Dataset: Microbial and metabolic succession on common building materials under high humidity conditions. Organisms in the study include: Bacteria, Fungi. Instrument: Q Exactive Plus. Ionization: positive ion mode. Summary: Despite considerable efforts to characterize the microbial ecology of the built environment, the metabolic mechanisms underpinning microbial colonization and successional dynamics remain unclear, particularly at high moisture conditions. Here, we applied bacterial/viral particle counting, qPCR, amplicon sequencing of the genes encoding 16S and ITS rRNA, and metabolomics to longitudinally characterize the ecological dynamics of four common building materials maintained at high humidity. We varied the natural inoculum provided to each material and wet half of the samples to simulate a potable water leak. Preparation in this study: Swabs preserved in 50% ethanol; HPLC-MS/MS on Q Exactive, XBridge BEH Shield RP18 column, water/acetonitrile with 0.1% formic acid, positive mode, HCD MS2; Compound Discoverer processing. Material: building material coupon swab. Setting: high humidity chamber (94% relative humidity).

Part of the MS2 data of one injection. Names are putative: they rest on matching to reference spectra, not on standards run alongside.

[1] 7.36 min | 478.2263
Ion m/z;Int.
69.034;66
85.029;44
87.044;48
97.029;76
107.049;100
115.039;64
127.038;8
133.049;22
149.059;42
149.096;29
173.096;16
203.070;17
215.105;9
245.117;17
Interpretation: C21H32O11, [M+NH4]+, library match (level 2). SMILES CC(CCc1ccc(O)cc1)OC1OC(COC2OCC(O)(CO)C2O)C(O)C(O)C1O Regioisomers cannot be ruled out by MS2. (Lipids and lipid-like molecules > Fatty Acyls).
Peak assignments: 245.117 = C15H17O3+ | 203.070 = C12H11O3+ | 173.096 = C12H13O+ | 149.096 = C10H13O+ | 149.059 = C9H9O2+ | 133.049 = C5H9O4+ | 127.038 = C6H7O3+ | 115.039 = C5H7O3+ | 107.049 = C7H7O+ | 97.029 = C5H5O2+ | 87.044 = C4H7O2+ | 85.029 = C4H5O2+ | 69.034 = C4H5O+

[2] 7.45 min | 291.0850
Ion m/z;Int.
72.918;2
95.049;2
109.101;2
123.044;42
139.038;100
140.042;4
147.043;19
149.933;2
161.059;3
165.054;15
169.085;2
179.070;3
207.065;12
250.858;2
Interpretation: [M+H]+, C15H14O6, Oc1cc(O)c2c(c1)OC(c1ccc(O)c(O)c1)C(O)C2, epicatechin [level 2] Ambiguous: 3`,4,4`,5,7-Pentahydroxyflavan (Oc1cc(O)c2c(c1)OC(c1ccc(O)c(O)c1)CC2O) fits too. Belongs to Phenylpropanoids and polyketides > Flavonoids.
Peak assignments: 207.065 = C11H11O4+ | 179.070 = C10H11O3+ | 165.054 = C9H9O3+ | 161.059 = C10H9O2+ | 147.043 = C9H7O2+ | 139.038 = C7H7O3+ | 123.044 = C7H7O2+ | 95.049 = C6H7O+

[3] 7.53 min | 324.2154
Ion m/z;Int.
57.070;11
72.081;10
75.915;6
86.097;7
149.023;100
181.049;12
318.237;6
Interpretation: Ion formula C18H30NO4+; adduct and structure open.
Possible structures (probability): 0.13 CCCCCCCC(C)NC(Cc1ccc(O)c(O)c1)C(=O)O as [M+H]+ | 0.08 Dipentyl phthalate, CCCCCOC(=O)c1ccccc1C(=O)OCCCCC as [M+NH4]+ | 0.79 something else
Peak assignments: 181.049 = C9H9O4+ | 149.023 = C8H5O3+ | 57.070 = C4H9+

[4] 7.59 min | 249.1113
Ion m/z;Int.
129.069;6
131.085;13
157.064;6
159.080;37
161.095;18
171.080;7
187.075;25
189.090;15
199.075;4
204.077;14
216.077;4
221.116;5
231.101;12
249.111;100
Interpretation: Ion formula C14H17O4+; adduct and structure open.
Peak assignments: 249.111 = C14H17O4+ precursor | 231.101 = C14H15O3+ | 221.116 = C13H17O3+ | 216.077 = C13H12O3+• | 204.077 = C12H12O3+• | 199.075 = C13H11O2+ | 189.090 = C12H13O2+ | 187.075 = C12H11O2+ | 171.080 = C12H11O+ | 161.095 = C11H13O+ | 159.080 = C11H11O+ | 157.064 = C11H9O+ | 131.085 = C10H11+ | 129.069 = C10H9+

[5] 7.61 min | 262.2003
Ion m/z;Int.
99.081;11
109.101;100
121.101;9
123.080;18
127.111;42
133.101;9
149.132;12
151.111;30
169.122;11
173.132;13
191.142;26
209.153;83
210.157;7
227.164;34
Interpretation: Ion C13H28NO4+, likely [M+NH4]+ of C13H24O4; structure open.
Possible structures for C13H24O4 [M+NH4]+ (probability): 0.11 CC(=O)CCC(O)C1(C)CCC(C(C)(C)O)O1 | 0.89 something else
Peak assignments: 227.164 = C13H23O3+ | 209.153 = C13H21O2+ | 191.142 = C13H19O+ | 173.132 = C13H17+ | 169.122 = C10H17O2+ | 151.111 = C10H15O+ | 149.132 = C11H17+ | 133.101 = C10H13+ | 127.111 = C8H15O+ | 123.080 = C8H11O+ | 121.101 = C9H13+ | 109.101 = C8H13+ | 99.081 = C6H11O+

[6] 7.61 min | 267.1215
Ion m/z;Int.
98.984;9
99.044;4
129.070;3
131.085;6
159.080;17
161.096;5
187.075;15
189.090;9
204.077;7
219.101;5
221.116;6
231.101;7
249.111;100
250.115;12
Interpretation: Ion C14H19O5+, likely [M+H]+ of C14H18O5; structure open.
Peak assignments: 249.111 = C14H17O4+ | 231.101 = C14H15O3+ | 221.116 = C13H17O3+ | 219.101 = C13H15O3+ | 189.090 = C12H13O2+ | 187.075 = C12H11O2+ | 161.096 = C11H13O+ | 159.080 = C11H11O+ | 131.085 = C10H11+ | 99.044 = C5H7O2+

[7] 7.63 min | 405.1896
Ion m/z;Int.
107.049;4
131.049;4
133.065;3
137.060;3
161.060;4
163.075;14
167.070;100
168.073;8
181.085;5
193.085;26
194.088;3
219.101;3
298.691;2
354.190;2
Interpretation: Ion formula C22H29O7+; adduct and structure open.
Peak assignments: 193.085 = C11H13O3+ | 181.085 = C10H13O3+ | 167.070 = C9H11O3+ | 163.075 = C10H11O2+ | 161.060 = C10H9O2+

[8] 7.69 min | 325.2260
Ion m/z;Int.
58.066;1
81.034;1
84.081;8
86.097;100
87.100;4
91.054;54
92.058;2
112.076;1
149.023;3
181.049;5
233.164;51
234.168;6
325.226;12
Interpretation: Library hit: Denatonium; C21H29N2O; [M]+; CC[N+](CC)(CC(=O)Nc1c(C)cccc1C)Cc1ccccc1. Compound class: Organic acids and derivatives > Carboxylic acids and derivatives.
Peak assignments: 325.226 = C21H29N2O+ precursor | 233.164 = C14H21N2O+ | 112.076 = C6H10NO+ | 91.054 = C7H7+ benzyl/tropylium | 86.097 = C5H12N+ | 84.081 = C5H10N+ | 58.066 = C3H8N+
